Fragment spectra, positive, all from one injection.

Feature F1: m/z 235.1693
57.0704 (19) (C4H9+);
81.0701 (3) (C6H9+);
95.0856 (4) (C7H11+);
109.1015 (3) (C8H13+);
121.1015 (2) (C9H13+);
133.1013 (2) (C10H13+);
161.1327 (2) (C12H17+);
179.1069 (26) (C11H15O2+);
217.1954 (3);
235.1696 (100) (C15H23O2+ (precursor))
Annotation: Likely formula C15H22O2 ([M+H]+, ion C15H23O2+). RT = 6.3 min.
Ranked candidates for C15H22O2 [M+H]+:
- 3,5-Ditert-butyl-4-hydroxybenzaldehyde, CC(C)(C)c1cc(C=O)cc(C(C)(C)C)c1O 22%
- 3,5-Di-tert-butylsalicylaldehyde, CC(C)(C)c1cc(C=O)c(O)c(C(C)(C)C)c1 13%
- 3,5-Di-tert-butylbenzoic acid, CC(C)(C)c1cc(C(=O)O)cc(C(C)(C)C)c1 4%
- something else 61%

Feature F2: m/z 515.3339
71.0858 (12) (C5H11+);
89.0600 (5);
91.9272 (4);
105.0338 (4) (C7H5O+);
133.0860 (4);
146.1211 (3);
463.0864 (4);
497.3254 (39) (C29H46NaO5+);
498.3288 (6);
515.3337 (100) (C29H48NaO6+ (precursor))
Annotation: Likely formula C29H48O6 ([M+Na]+, ion C29H48NaO6+). RT = 6.3 min

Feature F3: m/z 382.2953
71.0859 (13) (C5H11+);
86.0967 (28) (C5H12N+);
95.0857 (12) (C7H11+);
99.0805 (11) (C6H11O+);
109.1013 (12) (C8H13+);
112.1122 (49) (C7H14N+);
126.1277 (19) (C8H16N+);
210.1852 (25) (C13H24NO+);
266.2115 (18) (C16H28NO2+);
382.2960 (100) (C22H40NO4+ (precursor))
Annotation: The ion is C22H40NO4+. RT = 6.4 min

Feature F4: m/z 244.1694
71.0859 (100) (C5H11+);
72.0890 (2);
99.0806 (62) (C6H11O+);
146.0966 (39) (C10H12N+);
197.0128 (6);
198.0163 (5);
244.1699 (45) (C16H22NO+ (precursor))
Annotation: Likely formula C16H21NO ([M+H]+, ion C16H22NO+). RT = 6.4 min

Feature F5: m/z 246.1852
71.0859 (51) (C5H11+);
99.0806 (37) (C6H11O+);
108.0809 (32) (C7H10N+);
124.0871 (17);
132.0809 (31) (C9H10N+);
146.0966 (43) (C10H12N+);
148.1122 (32) (C10H14N+);
165.1276 (66) (C11H17O+);
228.1754 (19) (C16H22N+);
246.1855 (100) (C16H24NO+ (precursor))
Annotation: The ion is C16H24NO+. RT = 6.4 min

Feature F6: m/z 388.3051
60.0449 (47) (C2H6NO+);
71.0859 (2);
88.0395 (12) (C3H6NO2+);
89.0599 (3);
106.0500 (100) (C3H8NO3+);
121.0652 (2);
370.2975 (3)
Annotation: Likely formula C21H41NO5 ([M+H]+, ion C21H42NO5+). Class: Carboxylic acids and derivatives. RT = 6.5 min.
Ranked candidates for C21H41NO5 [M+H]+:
- CCCCCCC(O)CCCCCCCCCCC(=O)NC(CO)C(=O)O (in silico) 15%
- CCCCCCCCCCCCCCCC(O)CC(=O)NC(CO)C(=O)O (in silico) 5%
- Mycestericin F, CCCCCCC(=O)CCCCCCCCCCC(O)C(N)(CO)C(=O)O 3%
- something else 77%

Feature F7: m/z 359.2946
81.0701 (71) (C6H9+);
93.0700 (34) (C7H9+);
95.0856 (91) (C7H11+);
107.0857 (51) (C8H11+);
109.1014 (60) (C8H13+);
121.1013 (75) (C9H13+);
135.1170 (100) (C10H15+);
149.1328 (72) (C11H17+);
163.1484 (38) (C12H19+);
359.2951 (95) (C24H39O2+ (precursor))
Annotation: [M+H-H2O]+, C24H40O3, CC(CCC(=O)O)C1CCC2C3CCC4CC(O)CCC4(C)C3CCC12C, Lithocholic acid [level 2]. RT = 6.7 min

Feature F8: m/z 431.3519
57.0704 (63) (C4H9+);
69.0703 (57) (C5H9+);
71.0859 (72) (C5H11+);
81.0702 (70) (C6H9+);
95.0856 (100) (C7H11+);
107.0857 (56) (C8H11+);
109.1013 (63) (C8H13+);
121.1013 (51) (C9H13+);
413.3423 (65) (C28H45O2+);
431.3521 (86) (C28H47O3+ (precursor))
Annotation: The ion is C28H47O3+. RT = 6.8 min

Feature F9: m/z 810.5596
57.0705 (11) (C4H9+);
71.0860 (25) (C5H11+);
85.1013 (13) (C6H13+);
87.0442 (29) (C4H7O2+);
89.0599 (100) (C4H9O2+);
121.0650 (13) (C8H9O+);
133.0861 (49) (C6H13O3+);
147.0809 (9) (C10H11O+);
247.2061 (12) (C17H27O+);
291.2326 (13) (C19H31O2+)
Annotation: Likely formula C41H76O14 ([M+NH4]+, ion C41H80NO14+). RT = 6.8 min.
Ranked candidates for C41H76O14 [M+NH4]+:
- CCCCCCCCCc1ccc(OCCOCCOCCOCCOCCOCCOCCOCCOCCOCCOCCOCCOCCO)cc1 44%
- CCCCCC(C)(CC)c1ccc(OCCOCCOCCOCCOCCOCCOCCOCCOCCOCCOCCOCCOCCO)cc1 4%
- CCCCCCC(C)(C)c1ccc(OCCOCCOCCOCCOCCOCCOCCOCCOCCOCCOCCOCCOCCO)cc1 4%
- CCC(C)CCC(CC)c1ccc(OCCOCCOCCOCCOCCOCCOCCOCCOCCOCCOCCOCCOCCO)cc1 3%
- something else 45%

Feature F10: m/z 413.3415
57.0704 (52) (C4H9+);
69.0704 (34) (C5H9+);
71.0858 (51) (C5H11+);
81.0703 (40) (C6H9+);
83.0860 (46) (C6H11+);
95.0857 (100) (C7H11+);
97.1016 (32) (C7H13+);
151.0759 (57) (C9H11O2+);
191.1077 (36) (C12H15O2+);
413.3445 (100) (C28H45O2+ (precursor))
Annotation: The ion is best explained as C28H45O2+. Possibly an in-source product of F8. RT = 6.8 min

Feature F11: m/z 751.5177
57.0704 (16) (C4H9+);
71.0859 (8) (C5H11+);
73.0288 (5) (C3H5O2+);
81.0337 (5) (C5H5O+);
87.0443 (25) (C4H7O2+);
89.0599 (66) (C4H9O2+);
121.0640 (6);
133.0862 (35) (C6H13O3+);
177.1131 (5) (C8H17O4+);
751.5199 (100) (C37H76NaO13+ (precursor))
Annotation: Likely formula C37H76O13 ([M+Na]+, ion C37H76NaO13+). This ion alone may not settle the call. RT = 6.9 min

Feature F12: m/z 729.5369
57.0704 (39) (C4H9+);
69.0704 (5) (C5H9+);
71.0859 (35) (C5H11+);
73.0651 (10) (C4H9O+);
85.1014 (24) (C6H13+);
87.0442 (16) (C4H7O2+);
89.0598 (100) (C4H9O2+);
117.0911 (10) (C6H13O2+);
133.0861 (49) (C6H13O3+);
177.1124 (10) (C8H17O4+)
Annotation: Likely formula C37H76O13 ([M+H]+, ion C37H77O13+). RT = 6.9 min.
Ranked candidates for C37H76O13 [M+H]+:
- CCCCCCCCCCCCCOCCOCCOCCOCCOCCOCCOCCOCCOCCOCCOCCOCCO 30%
- CC(C)CCCCCCCCCCOCCOCCOCCOCCOCCOCCOCCOCCOCCOCCOCCOCCO 4%
- something else 66%

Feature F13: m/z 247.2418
81.0700 (33) (C6H9+);
93.0699 (31) (C7H9+);
95.0855 (37) (C7H11+);
107.0855 (33) (C8H11+);
109.1012 (23) (C8H13+);
121.1012 (53) (C9H13+);
135.1169 (50) (C10H15+);
149.1326 (37) (C11H17+);
163.1482 (26) (C12H19+);
247.2421 (100) (C18H31+ (precursor))
Annotation: The ion is C18H31+. RT = 7.0 min

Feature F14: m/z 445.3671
57.0704 (57) (C4H9+);
69.0702 (62) (C5H9+);
71.0859 (63) (C5H11+);
81.0701 (79) (C6H9+);
85.1013 (52) (C6H13+);
95.0856 (100) (C7H11+);
109.1013 (48) (C8H13+);
135.1169 (50) (C10H15+);
427.3585 (65) (C29H47O2+);
445.3718 (79) (C29H49O3+ (precursor))
Annotation: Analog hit: Ergosterol peroxide | CC(C)C(C)C=CC(C)C1CCC2C1(C)CCC1C23C=CC2(CC(O)CCC12C)OO3 | [M+H]+ | delta +16.0313 | +CH4. (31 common, 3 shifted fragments) So [M+H]+ of C29H48O3. The scaffold is a hypothesis. RT = 7.1 min

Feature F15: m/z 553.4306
57.0704 (40) (C4H9+);
69.0703 (5) (C5H9+);
71.0859 (39) (C5H11+);
73.0651 (5) (C4H9O+);
85.1014 (25) (C6H13+);
87.0442 (5) (C4H7O2+);
89.0598 (100) (C4H9O2+);
133.0860 (52) (C6H13O3+);
177.1124 (10) (C8H17O4+);
447.3474 (4)
Annotation: Likely formula C29H60O9 ([M+H]+, ion C29H61O9+). Class: Organooxygen compounds. RT = 7.1 min.
Ranked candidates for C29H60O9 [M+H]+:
- CCCCCCCCCCCCCOCCOCCOCCOCCOCCOCCOCCOCCO 27%
- CCCCCCC(C)CCCCCOCCOCCOCCOCCOCCOCCOCCOCCO (in silico) 3%
- something else 70%

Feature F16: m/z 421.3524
57.0704 (49) (C4H9+);
69.0702 (4) (C5H9+);
71.0859 (52) (C5H11+);
85.1014 (32) (C6H13+);
89.0598 (100);
107.0704 (3);
133.0860 (53);
151.0967 (4) (C6H15O4+);
177.1123 (8);
239.1491 (16) (C10H23O6+)
Annotation: Likely formula C23H48O6 ([M+H]+, ion C23H49O6+). RT = 7.1 min.
Ranked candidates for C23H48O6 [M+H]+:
- 2-[2-[2-[2-(2-tridecoxyethoxy)ethoxy]ethoxy]ethoxy]ethanol, CCCCCCCCCCCCCOCCOCCOCCOCCOCCO 48%
- something else 52%

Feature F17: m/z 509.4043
57.0704 (35) (C4H9+);
69.0703 (4);
71.0859 (36) (C5H11+);
73.0651 (3);
85.1014 (24) (C6H13+);
87.0442 (4) (C4H7O2+);
89.0598 (100);
133.0861 (51);
177.1124 (11);
447.3481 (3)
Annotation: Likely formula C27H56O8 ([M+H]+, ion C27H57O8+). Class: Organooxygen compounds. RT = 7.1 min.
Ranked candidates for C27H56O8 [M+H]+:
- CCCCCCCCCCCCCOCCOCCOCCOCCOCCOCCOCCO 30%
- CC(C)CCCCCCCCCCOCCOCCOCCOCCOCCOCCOCCO 10%
- something else 60%

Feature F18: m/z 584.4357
57.0704 (42) (C4H9+);
71.0859 (43) (C5H11+);
85.1014 (30) (C6H13+);
87.0443 (25) (C4H7O2+);
89.0598 (61) (C4H9O2+);
103.0391 (100) (C4H7O3+);
103.0753 (13) (C5H11O2+);
133.0861 (42) (C6H13O3+);
147.0653 (12) (C6H11O4+);
177.1127 (11) (C8H17O4+)
Annotation: Likely formula C29H58O10 ([M+NH4]+, ion C29H62NO10+). RT = 7.2 min.
Ranked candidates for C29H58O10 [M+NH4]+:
- CCCCCCCCCCCCCOCCOCCOCCOCCOCCOCCOCCOCC(=O)O 50%
- something else 50%

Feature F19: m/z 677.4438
71.0860 (1) (C5H11+);
74.0219 (2);
91.9259 (2);
91.9309 (2);
517.2479 (2);
619.4417 (18);
677.4466 (100) (C33H66NaO12+ (precursor))
Annotation: Likely formula C33H66O12 ([M+Na]+, ion C33H66NaO12+). Class: Carboxylic acids and derivatives. This ion alone may not settle the call. RT = 7.2 min

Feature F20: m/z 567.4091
57.0704 (32) (C4H9+);
59.0497 (11) (C3H7O+);
71.0859 (36) (C5H11+);
85.1014 (23) (C6H13+);
87.0442 (24) (C4H7O2+);
89.0599 (51) (C4H9O2+);
103.0391 (100) (C4H7O3+);
103.0753 (16) (C5H11O2+);
133.0861 (29) (C6H13O3+);
177.1126 (9) (C8H17O4+)
Annotation: The ion is C29H59O10+. RT = 7.2 min

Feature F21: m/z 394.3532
57.0704 (55) (C4H9+);
71.0859 (49) (C5H11+);
85.1014 (35) (C6H13+);
89.0599 (100);
133.0862 (44);
177.1122 (11);
195.1230 (75) (C8H19O5+);
353.1787 (21);
371.1887 (51);
377.3270 (16) (C21H45O5+)
Annotation: Likely formula C21H44O5 ([M+NH4]+, ion C21H48NO5+). RT = 7.2 min.
Ranked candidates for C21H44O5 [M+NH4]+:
- 2-[2-[2-(2-tridecoxyethoxy)ethoxy]ethoxy]ethanol, CCCCCCCCCCCCCOCCOCCOCCOCCO 30%
- 2-[2-[2-[2-(11-methyldodecoxy)ethoxy]ethoxy]ethoxy]ethanol, CC(C)CCCCCCCCCCOCCOCCOCCOCCO 5%
- something else 65%

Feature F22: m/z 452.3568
57.0704 (47) (C4H9+);
71.0859 (44) (C5H11+);
85.1014 (25) (C6H13+);
89.0598 (61) (C4H9O2+);
103.0391 (100) (C4H7O3+);
103.0755 (44) (C5H11O2+);
121.0861 (26) (C5H13O3+);
133.0861 (47) (C6H13O3+);
207.1229 (37) (C9H19O5+);
253.1283 (35) (C10H21O7+)
Annotation: Likely formula C23H46O7 ([M+NH4]+, ion C23H50NO7+). RT = 7.3 min.
Ranked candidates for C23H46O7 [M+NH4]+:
- CCCCCCCCCCCCCOCCOCCOCCOCCOCC(=O)O 30%
- CCCCCCCCCCCCCOC(=O)COCCOCCOCCOCCO 18%
- something else 52%

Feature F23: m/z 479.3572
57.0704 (44) (C4H9+);
59.0497 (23) (C3H7O+);
71.0859 (44) (C5H11+);
85.1014 (27) (C6H13+);
87.0442 (23) (C4H7O2+);
89.0599 (53) (C4H9O2+);
103.0391 (100) (C4H7O3+);
103.0755 (26) (C5H11O2+);
131.0705 (12) (C6H11O3+);
133.0861 (26) (C6H13O3+)
Annotation: The ion is C25H51O8+. RT = 7.3 min

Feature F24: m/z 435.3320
57.0704 (50) (C4H9+);
59.0496 (22) (C3H7O+);
71.0859 (44) (C5H11+);
85.1013 (26) (C6H13+);
87.0442 (27) (C4H7O2+);
89.0598 (43) (C4H9O2+);
103.0391 (100) (C4H7O3+);
103.0754 (40) (C5H11O2+);
121.0861 (19) (C5H13O3+);
133.0860 (31) (C6H13O3+)
Annotation: Likely formula C23H46O7 ([M+H]+, ion C23H47O7+). RT = 7.3 min.
Ranked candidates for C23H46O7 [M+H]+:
- CCCCCCCCCCCCCOC(=O)COCCOCCOCCOCCO 26%
- CCCCCCCCCCCCCOCCOCCOCCOCCOCC(=O)O 7%
- something else 67%

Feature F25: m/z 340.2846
60.0449 (40) (C2H6NO+);
69.0703 (16) (C5H9+);
81.0701 (11) (C6H9+);
83.0857 (16) (C6H11+);
95.0856 (13) (C7H11+);
97.1013 (13) (C7H13+);
142.1592 (15) (C9H20N+);
280.2635 (45) (C18H34NO+);
298.2740 (89) (C18H36NO2+);
340.2850 (100) (C20H38NO3+ (precursor))
Annotation: Likely formula C20H37NO3 ([M+H]+, ion C20H38NO3+). RT = 7.3 min

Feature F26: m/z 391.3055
57.0704 (93) (C4H9+);
59.0497 (53) (C3H7O+);
71.0859 (98) (C5H11+);
77.0599 (30) (C3H9O2+);
85.1015 (54) (C6H13+);
87.0443 (93) (C4H7O2+);
89.0598 (56);
103.0390 (100) (C4H7O3+);
103.0756 (41) (C5H11O2+);
163.0966 (85) (C7H15O4+)
Annotation: Likely formula C21H42O6 ([M+H]+, ion C21H43O6+). RT = 7.3 min.
Ranked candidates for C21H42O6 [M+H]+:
- 2-[2-[2-(2-tridecoxyethoxy)ethoxy]ethoxy]acetic acid, CCCCCCCCCCCCCOCCOCCOCCOCC(=O)O 18%
- tridecyl 2-[2-[2-(2-hydroxyethoxy)ethoxy]ethoxy]acetate, CCCCCCCCCCCCCOC(=O)COCCOCCOCCO 9%
- something else 73%

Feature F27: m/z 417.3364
57.0704 (36) (C4H9+);
69.0703 (35) (C5H9+);
71.0859 (36) (C5H11+);
81.0701 (27) (C6H9+);
83.0858 (27) (C6H11+);
95.0857 (35) (C7H11+);
97.1013 (29) (C7H13+);
163.0756 (24) (C10H11O2+);
399.3262 (100) (C27H43O2+);
417.3399 (29) (C27H45O3+ (precursor))
Annotation: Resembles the [M+H-H2O]+ spectrum of 7alpha-Hydroxycholesterol (CC(C)CCCC(C)C1CCC2C3C(O)C=C4CC(O)CCC4(C)C3CCC12C, m/z 385.3465); the precursor differs by +O2. 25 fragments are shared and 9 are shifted. That gives C27H45O3+. Suggests two more oxygens. The scaffold is a hypothesis. RT = 7.3 min

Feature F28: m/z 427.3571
67.0547 (43) (C5H7+);
69.0703 (44) (C5H9+);
71.0859 (41) (C5H11+);
81.0701 (81) (C6H9+);
95.0857 (100) (C7H11+);
107.0858 (35) (C8H11+);
109.1014 (44) (C8H13+);
121.1013 (38) (C9H13+);
135.1170 (38) (C10H15+);
427.3588 (82) (C29H47O2+ (precursor))
Annotation: The ion is C29H47O2+. RT = 7.4 min

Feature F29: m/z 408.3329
57.0705 (27) (C4H9+);
59.0497 (27) (C3H7O+);
71.0858 (30) (C5H11+);
87.0443 (63) (C4H7O2+);
89.0599 (29);
103.0392 (55) (C4H7O3+);
103.0755 (23) (C5H11O2+);
163.0968 (100) (C7H15O4+);
191.0916 (25) (C8H15O5+);
209.1024 (44) (C8H17O6+)
Annotation: Likely formula C21H42O6 ([M+NH4]+, ion C21H46NO6+). Class: Carboxylic acids and derivatives. RT = 7.4 min.
Ranked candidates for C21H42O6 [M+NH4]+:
- 2-[2-[2-(2-tridecoxyethoxy)ethoxy]ethoxy]acetic acid, CCCCCCCCCCCCCOCCOCCOCCOCC(=O)O 30%
- something else 70%

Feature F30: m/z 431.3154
57.0704 (72) (C4H9+);
69.0703 (66) (C5H9+);
71.0858 (63) (C5H11+);
81.0701 (50) (C6H9+);
83.0857 (48) (C6H11+);
95.0856 (58) (C7H11+);
151.0755 (100) (C9H11O2+);
301.2886 (55) (C22H37+);
413.3089 (45);
431.3157 (92) (C27H43O4+ (precursor))
Annotation: The ion is C27H43O4+. RT = 7.4 min

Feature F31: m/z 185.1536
57.0704 (16) (C4H9+);
67.0547 (3) (C5H7+);
71.0859 (16) (C5H11+);
73.0288 (3) (C3H5O2+);
81.0701 (7) (C6H9+);
123.1171 (2) (C9H15+);
141.1272 (2) (C9H17O+);
143.9194 (1);
161.9300 (1);
185.1538 (100) (C11H21O2+ (precursor))
Annotation: The ion is C11H21O2+. RT = 7.4 min

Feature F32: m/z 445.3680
57.0704 (10) (C4H9+);
69.0704 (12) (C5H9+);
81.0701 (15) (C6H9+);
95.0858 (18) (C7H11+);
109.1012 (11) (C8H13+);
111.0806 (14) (C7H11O+);
149.0965 (13) (C10H13O+);
165.0912 (100) (C10H13O2+);
293.2838 (11) (C20H37O+);
445.3739 (22)
Annotation: The ion is C29H49O3+. Class: Prenol lipids. RT = 7.6 min

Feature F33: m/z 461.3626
69.0339 (20) (C4H5O+);
69.0704 (9) (C5H9+);
81.0701 (14) (C6H9+);
89.0598 (6);
95.0858 (9) (C7H11+);
107.0858 (10) (C8H11+);
109.0649 (5) (C7H9O+);
153.0912 (100) (C9H13O2+);
415.3605 (18);
443.3526 (5) (C29H47O3+)
Annotation: The ion is C29H49O4+. RT = 7.6 min

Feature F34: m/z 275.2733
69.0702 (26) (C5H9+);
81.0702 (28) (C6H9+);
93.0702 (21) (C7H9+);
95.0857 (45) (C7H11+);
107.0856 (41) (C8H11+);
121.1014 (32) (C9H13+);
135.1171 (68) (C10H15+);
149.1325 (51) (C11H17+);
163.1485 (36) (C12H19+);
275.2741 (100) (C20H35+ (precursor))
Annotation: The ion is C20H35+. RT = 7.6 min

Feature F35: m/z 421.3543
57.0704 (39) (C4H9+);
71.0861 (22) (C5H11+);
85.1016 (27) (C6H13+);
89.0599 (100);
91.9273 (8);
95.0860 (7) (C7H11+);
100.0759 (10);
133.0863 (45);
239.1494 (7) (C10H23O6+);
403.3233 (10)
Annotation: Likely formula C23H48O6 ([M+H]+, ion C23H49O6+). RT = 7.6 min.
Ranked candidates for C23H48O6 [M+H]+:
- 2-[2-[2-[2-(2-tridecoxyethoxy)ethoxy]ethoxy]ethoxy]ethanol, CCCCCCCCCCCCCOCCOCCOCCOCCOCCO 48%
- something else 52%

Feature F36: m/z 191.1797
69.0702 (12) (C5H9+);
93.0700 (15) (C7H9+);
95.0856 (51) (C7H11+);
105.9632 (40);
107.0857 (22) (C8H11+);
109.1014 (27) (C8H13+);
121.1012 (50) (C9H13+);
135.1170 (48) (C10H15+);
149.1326 (9) (C11H17+);
191.1796 (100) (C14H23+ (precursor))
Annotation: The ion is C14H23+. RT = 7.7 min

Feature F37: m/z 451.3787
71.0859 (24) (C5H11+);
81.0701 (23) (C6H9+);
95.0857 (27) (C7H11+);
97.1013 (19) (C7H13+);
109.1013 (25) (C8H13+);
133.1014 (21) (C10H13+);
135.1168 (21) (C10H15+);
143.0705 (100) (C7H11O3+);
147.1169 (22) (C11H15+);
433.3691 (25) (C28H49O3+)
Annotation: Level 4: C28H51O4+. RT = 7.7 min

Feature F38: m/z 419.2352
57.0705 (24) (C4H9+);
81.0701 (3);
143.0704 (2);
165.0912 (7);
251.0470 (100) (C12H12O4P+);
252.0505 (8);
307.1092 (66) (C16H20O4P+);
308.1133 (5);
363.1724 (55) (C20H28O4P+);
364.1771 (4)
Annotation: The ion is C24H36O4P+. May be an in-source fragment. RT = 7.7 min

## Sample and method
Sample origin: Homo sapiens
Mass spectrometer: Q Exactive
Material: feces
Swab type: S3
Extract: 100% water
Method: C18 RP-UHPLC Q Exactive positive
Data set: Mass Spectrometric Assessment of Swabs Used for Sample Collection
